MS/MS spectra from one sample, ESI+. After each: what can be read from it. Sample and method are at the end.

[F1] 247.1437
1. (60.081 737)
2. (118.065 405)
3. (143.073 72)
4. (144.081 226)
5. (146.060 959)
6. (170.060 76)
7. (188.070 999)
Putatively Hypaphorine (C14H18N2O2, [M+H]+): C[N+](C)(C)C(Cc1c[nH]c2ccccc12)C(=O)[O-]. Compound class: Carboxylic acids and derivatives. Elutes at 2.9 min. Collision energy 50.
Peak formulas, by exact mass: 188.070 = C11H10NO2+ (loss of C3H9N); 170.060 = C11H8NO+ (loss of C3H11NO); 146.060 = C9H8NO+; 144.081 = C10H10N+; 118.065 = C8H8N+; 60.081 = C3H10N+ protonated trimethylamine

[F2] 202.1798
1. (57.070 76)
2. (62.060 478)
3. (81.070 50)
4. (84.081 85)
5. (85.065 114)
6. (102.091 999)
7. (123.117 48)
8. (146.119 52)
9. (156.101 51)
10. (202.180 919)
4-Hydroxy-1-(2-hydroxyethyl)-2,2,6,6-tetramethylpiperidine, C11H23NO2, [M+H]+, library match (level 2). SMILES CC1(C)CC(O)CC(C)(C)N1CCO. Elutes at 2.9 min. Collision energy 50.
Peak formulas, by exact mass: 202.180 = precursor; 123.117 = C9H15+ (loss of C2H9NO2); 102.091 = C5H12NO+; 85.065 = C5H9O+; 84.081 = C5H10N+ tetrahydropyridinium (piperidine type); 81.070 = C6H9+; 62.060 = C2H8NO+; 57.070 = C4H9+

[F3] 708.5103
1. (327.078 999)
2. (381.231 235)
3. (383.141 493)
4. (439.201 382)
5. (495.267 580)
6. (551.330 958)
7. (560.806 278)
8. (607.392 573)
No annotation. Elutes at 2.9 min. Collision energy 50.

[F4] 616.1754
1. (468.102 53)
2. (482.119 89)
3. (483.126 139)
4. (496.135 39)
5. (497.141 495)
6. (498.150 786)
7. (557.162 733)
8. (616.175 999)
Unknown. Elutes at 2.9 min. Collision energy 50.

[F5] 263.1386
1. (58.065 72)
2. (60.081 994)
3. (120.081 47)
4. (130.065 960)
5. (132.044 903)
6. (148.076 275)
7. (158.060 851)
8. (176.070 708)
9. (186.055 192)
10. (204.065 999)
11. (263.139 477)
The ion is C14H19N2O3+. Confidence 1.00. Elutes at 2.9 min. Collision energy 50.
Peak formulas, by exact mass: 263.139 = precursor; 204.065 = C11H10NO3+ (loss of C3H9N); 186.055 = C11H8NO2+ (loss of C3H11NO); 176.070 = C10H10NO2+ (loss of C4H9NO); 158.060 = C10H8NO+; 148.076 = C9H10NO+; 132.044 = C8H6NO+; 130.065 = C9H8N+; 120.081 = C8H10N+; 60.081 = C3H10N+; 58.065 = C3H8N+

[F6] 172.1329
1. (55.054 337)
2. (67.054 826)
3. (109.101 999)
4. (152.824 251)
The ion is C9H18NO2+. Confidence 1.00. Elutes at 2.9 min. Collision energy 50.
Peak formulas, by exact mass: 109.101 = C8H13+ (loss of CH5NO2); 67.054 = C5H7+; 55.054 = C4H7+

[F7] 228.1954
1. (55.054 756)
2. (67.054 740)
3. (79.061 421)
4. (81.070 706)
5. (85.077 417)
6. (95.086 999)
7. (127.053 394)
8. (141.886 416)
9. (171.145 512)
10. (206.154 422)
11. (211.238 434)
The ion is C13H26NO2+. Confidence 0.98. Elutes at 2.9 min. Collision energy 50.
Peak formulas, by exact mass: 95.086 = C7H11+; 81.070 = C6H9+; 67.054 = C5H7+; 55.054 = C4H7+

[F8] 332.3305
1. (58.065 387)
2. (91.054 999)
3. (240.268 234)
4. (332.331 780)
[M]+ of C23H42N: Benzyl-dimethyl-tetradecylammonium, CCCCCCCCCCCCCC[N+](C)(C)Cc1ccccc1, or an isomer much like it. Likely class: Benzene and substituted derivatives. Confidence 0.97. Elutes at 3.0 min. Collision energy 50.
Ranked candidates for C23H42N [M]+: 0.97 Benzyl-dimethyl-tetradecylammonium, CCCCCCCCCCCCCC[N+](C)(C)Cc1ccccc1; 0.03 not listed
Peak formulas, by exact mass: 332.331 = precursor; 240.268 = C16H34N+ (loss of C7H8); 91.054 = C7H7+; 58.065 = C3H8N+

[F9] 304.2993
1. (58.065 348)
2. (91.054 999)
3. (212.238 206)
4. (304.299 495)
The ion is C21H38N+. Likely class: Benzene and substituted derivatives. Confidence 1.00. Elutes at 3.0 min. Collision energy 50.
Peak formulas, by exact mass: 304.299 = precursor; 212.238 = C14H30N+ (loss of C7H8); 91.054 = C7H7+; 58.065 = C3H8N+

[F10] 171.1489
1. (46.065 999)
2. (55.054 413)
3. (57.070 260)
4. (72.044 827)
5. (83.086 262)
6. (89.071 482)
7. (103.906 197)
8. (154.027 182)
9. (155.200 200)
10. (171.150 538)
Best structure, with high confidence: 3-Cyclohexyl-1,1-dimethylurea, CN(C)C(=O)NC1CCCCC1 (C9H18N2O, [M+H]+). Likely class: Organic carbonic acids and derivatives. Confidence 0.90. Elutes at 3.0 min. Collision energy 50.
Ranked candidates for C9H18N2O [M+H]+: 0.90 3-Cyclohexyl-1,1-dimethylurea, CN(C)C(=O)NC1CCCCC1; 0.10 not listed
Peak formulas, by exact mass: 171.150 = precursor; 89.071 = C3H9N2O+ (loss of C6H10); 83.086 = C6H11+ (loss of C3H8N2O); 72.044 = C3H6NO+ (loss of C6H13N); 57.070 = C4H9+; 55.054 = C4H7+; 46.065 = C2H8N+

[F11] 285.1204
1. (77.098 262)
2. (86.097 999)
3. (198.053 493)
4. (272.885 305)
The ion is C14H18N2NaO3+. Another ion of the same compound would help confirm this. Confidence 0.98. Elutes at 3.0 min. Collision energy 50.
Peak formulas, by exact mass: 198.053 = C10H9NNaO2+ (loss of C4H9NO); 86.097 = C5H12N+

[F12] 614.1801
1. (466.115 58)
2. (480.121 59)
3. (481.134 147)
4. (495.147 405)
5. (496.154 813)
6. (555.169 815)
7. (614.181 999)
No annotation. Elutes at 3.0 min. Collision energy 50.

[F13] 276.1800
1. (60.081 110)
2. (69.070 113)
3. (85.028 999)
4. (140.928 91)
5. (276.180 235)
The ion is C13H26NO5+. Confidence 1.00. Elutes at 3.0 min. Collision energy 50.
Peak formulas, by exact mass: 276.180 = precursor; 85.028 = C4H5O2+; 69.070 = C5H9+; 60.081 = C3H10N+

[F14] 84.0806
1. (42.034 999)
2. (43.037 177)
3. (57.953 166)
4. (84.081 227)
The ion is C5H10N+. Possibly formed in the source. Confidence 1.00. Elutes at 3.0 min. Collision energy 50.
Peak formulas, by exact mass: 84.081 = precursor; 42.034 = C2H4N+ (loss of C3H6)

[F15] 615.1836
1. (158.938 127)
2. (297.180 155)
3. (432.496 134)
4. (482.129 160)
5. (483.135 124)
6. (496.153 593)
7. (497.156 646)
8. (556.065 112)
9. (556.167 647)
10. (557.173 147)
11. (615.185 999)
No annotation. Elutes at 3.0 min. Collision energy 50.

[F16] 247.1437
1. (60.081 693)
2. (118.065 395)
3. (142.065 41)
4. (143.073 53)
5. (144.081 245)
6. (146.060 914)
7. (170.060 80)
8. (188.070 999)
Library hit: Hypaphorine; C14H18N2O2; [M+H]+; C[N+](C)(C)C(Cc1c[nH]c2ccccc12)C(=O)[O-]. (Carboxylic acids and derivatives). Elutes at 3.0 min. Collision energy 50.
Peak formulas, by exact mass: 188.070 = C11H10NO2+ (loss of C3H9N); 170.060 = C11H8NO+ (loss of C3H11NO); 146.060 = C9H8NO+; 144.081 = C10H10N+; 142.065 = C10H8N+; 118.065 = C8H8N+; 60.081 = C3H10N+ protonated trimethylamine

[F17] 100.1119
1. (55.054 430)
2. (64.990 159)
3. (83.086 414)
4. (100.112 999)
The ion is C6H14N+. Confidence 1.00. Elutes at 3.0 min. Collision energy 50.
Peak formulas, by exact mass: 100.112 = precursor; 83.086 = C6H11+ (loss of NH3); 55.054 = C4H7+ (loss of C2H7N)

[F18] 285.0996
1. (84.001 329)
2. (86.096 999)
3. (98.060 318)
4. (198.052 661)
The ion is C14H18KN2O2+. Another ion of the same compound would help confirm this. Confidence 0.98. Elutes at 3.0 min. Collision energy 50.
Peak formulas, by exact mass: 98.060 = C5H8NO+; 86.096 = C5H12N+

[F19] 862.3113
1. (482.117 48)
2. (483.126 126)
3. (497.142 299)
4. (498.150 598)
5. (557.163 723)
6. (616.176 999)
No annotation. Elutes at 3.0 min. Collision energy 50.

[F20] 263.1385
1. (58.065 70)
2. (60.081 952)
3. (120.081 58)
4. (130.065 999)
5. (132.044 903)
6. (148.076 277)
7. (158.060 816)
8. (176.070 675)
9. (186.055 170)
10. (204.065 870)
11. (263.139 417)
The ion is C14H19N2O3+. Confidence 1.00. Elutes at 3.0 min. Collision energy 50.
Peak formulas, by exact mass: 263.139 = precursor; 204.065 = C11H10NO3+ (loss of C3H9N); 186.055 = C11H8NO2+ (loss of C3H11NO); 176.070 = C10H10NO2+ (loss of C4H9NO); 158.060 = C10H8NO+; 148.076 = C9H10NO+; 132.044 = C8H6NO+; 130.065 = C9H8N+; 120.081 = C8H10N+; 60.081 = C3H10N+; 58.065 = C3H8N+

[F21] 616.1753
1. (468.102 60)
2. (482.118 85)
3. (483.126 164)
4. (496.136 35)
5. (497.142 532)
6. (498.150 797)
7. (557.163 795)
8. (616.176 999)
Unassigned. Elutes at 3.0 min. Collision energy 50.

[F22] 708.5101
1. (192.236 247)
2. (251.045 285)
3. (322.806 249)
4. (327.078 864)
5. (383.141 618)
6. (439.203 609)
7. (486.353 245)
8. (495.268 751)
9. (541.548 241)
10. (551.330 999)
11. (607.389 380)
No annotation. Elutes at 3.0 min. Collision energy 50.

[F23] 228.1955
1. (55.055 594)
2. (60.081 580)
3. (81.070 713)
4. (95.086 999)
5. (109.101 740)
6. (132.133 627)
The ion is C13H26NO2+. Confidence 1.00. Elutes at 3.0 min. Collision energy 50.
Peak formulas, by exact mass: 109.101 = C8H13+; 95.086 = C7H11+; 81.070 = C6H9+; 55.055 = C4H7+

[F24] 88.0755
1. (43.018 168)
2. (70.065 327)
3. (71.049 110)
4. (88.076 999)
Likely formula C4H9NO ([M+H]+, ion C4H10NO+). Confidence 0.95. Elutes at 3.0 min. Collision energy 50.
Ranked candidates for C4H9NO [M+H]+: 0.23 3-aminobutan-2-one, CC(=O)C(C)N; 0.03 4-iminobutan-2-ol, CC(O)CC=N; 0.74 not listed
Peak formulas, by exact mass: 88.076 = precursor; 71.049 = C4H7O+ (loss of NH3); 70.065 = C4H8N+ (loss of H2O); 43.018 = C2H3O+ (loss of C2H7N)

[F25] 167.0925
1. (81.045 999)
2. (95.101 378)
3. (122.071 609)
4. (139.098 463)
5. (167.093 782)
Likely formula C7H10N4O ([M+H]+, ion C7H11N4O+). Confidence 0.92. Elutes at 3.0 min. Collision energy 50.
Ranked candidates for C7H10N4O [M+H]+: 0.42 4-amino-5-formamidomethyl-2-methylpyrimidine, Cc1ncc(CNC=O)c(N)n1; 0.07 Cc1cnc(CNC=O)nc1N (in silico); 0.51 not listed
Peak formulas, by exact mass: 167.093 = precursor; 139.098 = C6H11N4+ (loss of CO); 122.071 = C6H8N3+ (loss of CH3NO); 81.045 = C4H5N2+ (loss of C3H6N2O)

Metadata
Sample origin: Homo sapiens (uninfected)
Acquired on: Thermo Orbitrap Exploris 240
This injection: time: 8 h; dose: 41 µM; health: uninfected; material: red blood cells; chromatography: HILIC; Atlantis Premier BEH Z-HILIC (100 x 2.1mm, 1.7um)
Study: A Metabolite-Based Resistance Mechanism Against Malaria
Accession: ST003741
